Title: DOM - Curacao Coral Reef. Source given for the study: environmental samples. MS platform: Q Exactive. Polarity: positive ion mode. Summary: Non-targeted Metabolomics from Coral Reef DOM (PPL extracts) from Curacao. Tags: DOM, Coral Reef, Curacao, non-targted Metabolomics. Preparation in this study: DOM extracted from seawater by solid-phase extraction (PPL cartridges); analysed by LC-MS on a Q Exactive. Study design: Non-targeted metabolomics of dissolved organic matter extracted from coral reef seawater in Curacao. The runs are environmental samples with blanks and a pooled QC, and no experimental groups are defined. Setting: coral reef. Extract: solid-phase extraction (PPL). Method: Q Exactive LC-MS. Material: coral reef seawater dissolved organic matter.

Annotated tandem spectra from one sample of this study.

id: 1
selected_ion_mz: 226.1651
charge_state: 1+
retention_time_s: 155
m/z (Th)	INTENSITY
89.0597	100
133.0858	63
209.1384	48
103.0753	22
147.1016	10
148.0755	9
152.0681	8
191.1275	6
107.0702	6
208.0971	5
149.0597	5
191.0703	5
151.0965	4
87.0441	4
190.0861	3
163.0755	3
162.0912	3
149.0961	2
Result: Ion C9H24NO5+, likely [M+NH4]+ of C9H20O5; structure open. Likely class: Organooxygen compounds. Estimated probability 0.97.
Ranked candidates for C9H20O5 [M+NH4]+: 0.45 COCCOCCOCCOCCO; 0.05 3-[2-[2-(2-hydroxyethoxy)ethoxy]ethoxy]propan-1-ol, OCCCOCCOCCOCCO (in silico); 0.03 1-[2-[2-(2-hydroxyethoxy)ethoxy]ethoxy]propan-2-ol, CC(O)COCCOCCOCCO (in silico); 0.47 none of these
Peak assignments: 89.0597 C4H9O2+; 103.0753 C5H11O2+; 107.0702 C4H11O3+; 133.0858 C6H13O3+ (C3H11NO2 lost); 147.1016 C7H15O3+ (C2H9NO2 lost); 191.1275 C9H19O4+ (H2O + NH3 lost); 209.1384 C9H21O5+ (NH3 lost)

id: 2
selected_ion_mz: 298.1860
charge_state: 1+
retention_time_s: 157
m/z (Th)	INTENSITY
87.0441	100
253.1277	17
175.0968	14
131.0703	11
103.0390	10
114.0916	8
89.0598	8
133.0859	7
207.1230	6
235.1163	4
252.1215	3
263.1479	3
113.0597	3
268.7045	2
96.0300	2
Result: Ion C12H28NO7+, likely [M+NH4]+ of C12H24O7; structure open. Estimated probability 0.97.
Ranked candidates for C12H24O7 [M+NH4]+: 0.19 O=CCOCCOCCOCCOCCOCCO; 0.06 1,4,7,10,13,16-hexaoxacyclooctadecan-2-ol, OC1COCCOCCOCCOCCOCCO1; 0.75 none of these
Peak assignments: 87.0441 C4H7O2+; 89.0598 C4H9O2+; 103.0390 C4H7O3+; 131.0703 C6H11O3+; 133.0859 C6H13O3+; 207.1230 C9H19O5+ (C3H9NO2 lost); 253.1277 C10H21O7+ (C2H7N lost)

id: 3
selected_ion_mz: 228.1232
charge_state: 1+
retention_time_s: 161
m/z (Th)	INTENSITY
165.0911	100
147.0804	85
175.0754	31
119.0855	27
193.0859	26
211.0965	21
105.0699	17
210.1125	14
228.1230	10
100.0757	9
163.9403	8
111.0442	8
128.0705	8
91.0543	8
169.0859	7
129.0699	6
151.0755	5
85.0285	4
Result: The ion is C11H18NO4+. Estimated probability 1.00.
Peak assignments: 91.0543 C7H7+; 105.0699 C8H9+; 111.0442 C6H7O2+; 119.0855 C9H11+; 129.0699 C10H9+ (CH9NO4 lost); 147.0804 C10H11O+ (CH7NO3 lost); 151.0755 C9H11O2+ (C2H7NO2 lost); 165.0911 C10H13O2+ (CH5NO2 lost); 169.0859 C9H13O3+ (C2H5NO lost); 175.0754 C11H11O2+ (2 H2O + NH3 lost); 193.0859 C11H13O3+ (H2O + NH3 lost); 210.1125 C11H16NO3+ (H2O lost); 211.0965 C11H15O4+ (NH3 lost); 228.1230 C11H18NO4+ (precursor)

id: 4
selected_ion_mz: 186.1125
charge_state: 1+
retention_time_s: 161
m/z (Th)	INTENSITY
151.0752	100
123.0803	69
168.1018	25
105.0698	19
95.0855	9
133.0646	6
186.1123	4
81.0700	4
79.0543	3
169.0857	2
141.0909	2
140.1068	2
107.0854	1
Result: The ion is C9H16NO3+. Estimated probability 1.00.
Peak assignments: 95.0855 C7H11+ (C2H5NO3 lost); 105.0698 C8H9+ (CH7NO3 lost); 123.0803 C8H11O+ (CH5NO2 lost); 133.0646 C9H9O+ (2 H2O + NH3 lost); 151.0752 C9H11O2+ (H2O + NH3 lost); 168.1018 C9H14NO2+ (H2O lost); 186.1123 C9H16NO3+ (precursor)

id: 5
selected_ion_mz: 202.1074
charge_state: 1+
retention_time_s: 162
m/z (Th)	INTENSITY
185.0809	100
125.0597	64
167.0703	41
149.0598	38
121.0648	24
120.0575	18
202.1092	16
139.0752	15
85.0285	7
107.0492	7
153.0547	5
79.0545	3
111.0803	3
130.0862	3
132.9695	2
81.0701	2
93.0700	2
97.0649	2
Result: The ion is C9H16NO4+. Estimated probability 1.00.
Peak assignments: 85.0285 C4H5O2+; 107.0492 C7H7O+ (C2H9NO3 lost); 120.0575 C8H8O+•; 121.0648 C8H9O+ (CH7NO3 lost); 125.0597 C7H9O2+ (C2H7NO2 lost); 139.0752 C8H11O2+ (CH5NO2 lost); 149.0598 C9H9O2+ (2 H2O + NH3 lost); 153.0547 C8H9O3+ (CH7NO lost); 167.0703 C9H11O3+ (H2O + NH3 lost); 185.0809 C9H13O4+ (NH3 lost); 202.1092 C9H16NO4+ (precursor)

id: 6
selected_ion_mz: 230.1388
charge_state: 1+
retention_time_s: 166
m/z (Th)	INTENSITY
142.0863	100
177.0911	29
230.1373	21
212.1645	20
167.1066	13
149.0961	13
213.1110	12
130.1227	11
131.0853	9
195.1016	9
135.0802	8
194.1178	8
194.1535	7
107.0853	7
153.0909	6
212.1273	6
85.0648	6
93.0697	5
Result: The ion is C11H20NO4+. Estimated probability 0.97.
Peak assignments: 85.0648 C5H9O+; 93.0697 C7H9+; 107.0853 C8H11+; 130.1227 C7H16NO+; 131.0853 C10H11+ (CH9NO4 lost); 135.0802 C9H11O+ (C2H9NO3 lost); 142.0863 C7H12NO2+ (C4H8O2 lost); 149.0961 C10H13O+ (CH7NO3 lost); 153.0909 C9H13O2+ (C2H7NO2 lost); 167.1066 C10H15O2+ (CH5NO2 lost); 177.0911 C11H13O2+ (2 H2O + NH3 lost); 194.1178 C11H16NO2+ (2 H2O lost); 195.1016 C11H15O3+ (H2O + NH3 lost); 212.1273 C11H18NO3+ (H2O lost); 230.1373 C11H20NO4+ (precursor)

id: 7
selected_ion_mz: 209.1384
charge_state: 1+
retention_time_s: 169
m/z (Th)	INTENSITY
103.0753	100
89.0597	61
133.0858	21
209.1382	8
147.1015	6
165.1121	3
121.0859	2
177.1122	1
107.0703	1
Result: The ion is C9H21O5+. Likely class: Organooxygen compounds. Estimated probability 1.00.
Peak assignments: 89.0597 C4H9O2+; 103.0753 C5H11O2+; 133.0858 C6H13O3+ (C3H8O2 lost); 147.1015 C7H15O3+ (C2H6O2 lost); 209.1382 C9H21O5+ (precursor)

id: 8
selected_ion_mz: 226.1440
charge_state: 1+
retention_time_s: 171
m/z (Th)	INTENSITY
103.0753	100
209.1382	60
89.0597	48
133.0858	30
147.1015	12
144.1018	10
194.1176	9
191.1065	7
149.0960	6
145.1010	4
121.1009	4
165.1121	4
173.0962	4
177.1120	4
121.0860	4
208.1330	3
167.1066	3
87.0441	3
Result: The ion is C12H20NO3+. Estimated probability 0.99.
Peak assignments: 103.0753 C5H11O2+; 144.1018 C7H14NO2+ (C5H6O lost); 145.1010 C11H13+ (CH7NO3 lost); 147.1015 C7H15O3+ (C5H5N lost); 149.0960 C10H13O+ (C2H7NO2 lost); 173.0962 C12H13O+ (2 H2O + NH3 lost); 191.1065 C12H15O2+ (H2O + NH3 lost); 194.1176 C11H16NO2+ (CH4O lost)

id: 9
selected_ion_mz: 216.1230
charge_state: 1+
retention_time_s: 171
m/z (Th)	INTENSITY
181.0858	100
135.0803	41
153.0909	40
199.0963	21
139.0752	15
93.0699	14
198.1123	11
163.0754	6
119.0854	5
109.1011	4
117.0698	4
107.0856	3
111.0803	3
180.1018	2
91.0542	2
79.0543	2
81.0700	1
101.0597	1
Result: The ion is C10H18NO4+. Estimated probability 1.00.
Peak assignments: 93.0699 C7H9+; 119.0854 C9H11+ (CH7NO4 lost); 135.0803 C9H11O+ (CH7NO3 lost); 139.0752 C8H11O2+ (C2H7NO2 lost); 153.0909 C9H13O2+ (CH5NO2 lost); 163.0754 C10H11O2+ (2 H2O + NH3 lost); 181.0858 C10H13O3+ (H2O + NH3 lost); 198.1123 C10H16NO3+ (H2O lost); 199.0963 C10H15O4+ (NH3 lost)

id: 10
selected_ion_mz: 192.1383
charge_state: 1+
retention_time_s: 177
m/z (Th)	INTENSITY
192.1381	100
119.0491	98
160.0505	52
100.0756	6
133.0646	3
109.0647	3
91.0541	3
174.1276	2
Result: The ion is C12H18NO+. Likely class: Benzene and substituted derivatives. Estimated probability 1.00.
Peak assignments: 100.0756 C5H10NO+ (C7H8 lost); 119.0491 C8H7O+ (C4H11N lost); 192.1381 C12H18NO+ (precursor)

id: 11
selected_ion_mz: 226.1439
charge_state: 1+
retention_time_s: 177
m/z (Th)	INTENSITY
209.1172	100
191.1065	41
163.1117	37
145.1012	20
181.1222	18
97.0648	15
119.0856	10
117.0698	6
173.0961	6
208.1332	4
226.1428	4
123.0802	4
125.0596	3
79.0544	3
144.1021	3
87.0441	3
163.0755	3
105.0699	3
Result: The ion is C12H20NO3+. Estimated probability 1.00.
Peak assignments: 97.0648 C6H9O+; 117.0698 C9H9+; 119.0856 C9H11+; 145.1012 C11H13+ (CH7NO3 lost); 163.1117 C11H15O+ (CH5NO2 lost); 173.0961 C12H13O+ (2 H2O + NH3 lost); 181.1222 C11H17O2+ (CH3NO lost); 191.1065 C12H15O2+ (H2O + NH3 lost); 208.1332 C12H18NO2+ (H2O lost); 209.1172 C12H17O3+ (NH3 lost); 226.1428 C12H20NO3+ (precursor)

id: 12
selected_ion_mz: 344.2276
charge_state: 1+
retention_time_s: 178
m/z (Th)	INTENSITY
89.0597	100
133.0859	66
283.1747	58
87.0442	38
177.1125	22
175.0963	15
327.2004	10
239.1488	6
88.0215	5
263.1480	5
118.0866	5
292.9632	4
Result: Best structure, with high confidence: heptaethylene glycol, OCCOCCOCCOCCOCCOCCOCCO (C14H30O8, [M+NH4]+). Likely class: Organooxygen compounds. Estimated probability 0.92.
Ranked candidates for C14H30O8 [M+NH4]+: 0.92 heptaethylene glycol, OCCOCCOCCOCCOCCOCCOCCO; 0.08 none of these
Peak assignments: 87.0442 C4H7O2+; 89.0597 C4H9O2+ from *CCOCCO; 133.0859 C6H13O3+ from *CCOCCOCCO; 175.0963 C8H15O4+; 177.1125 C8H17O4+ from *CCOCCOCCOCCO; 239.1488 C10H23O6+ from *OCCOCCOCCOCCOCCO; 263.1480 C12H23O6+ (C2H11NO2 lost); 283.1747 C12H27O7+ from *OCCOCCOCCOCCOCCOCCO; 327.2004 C14H31O8+ (NH3 lost)
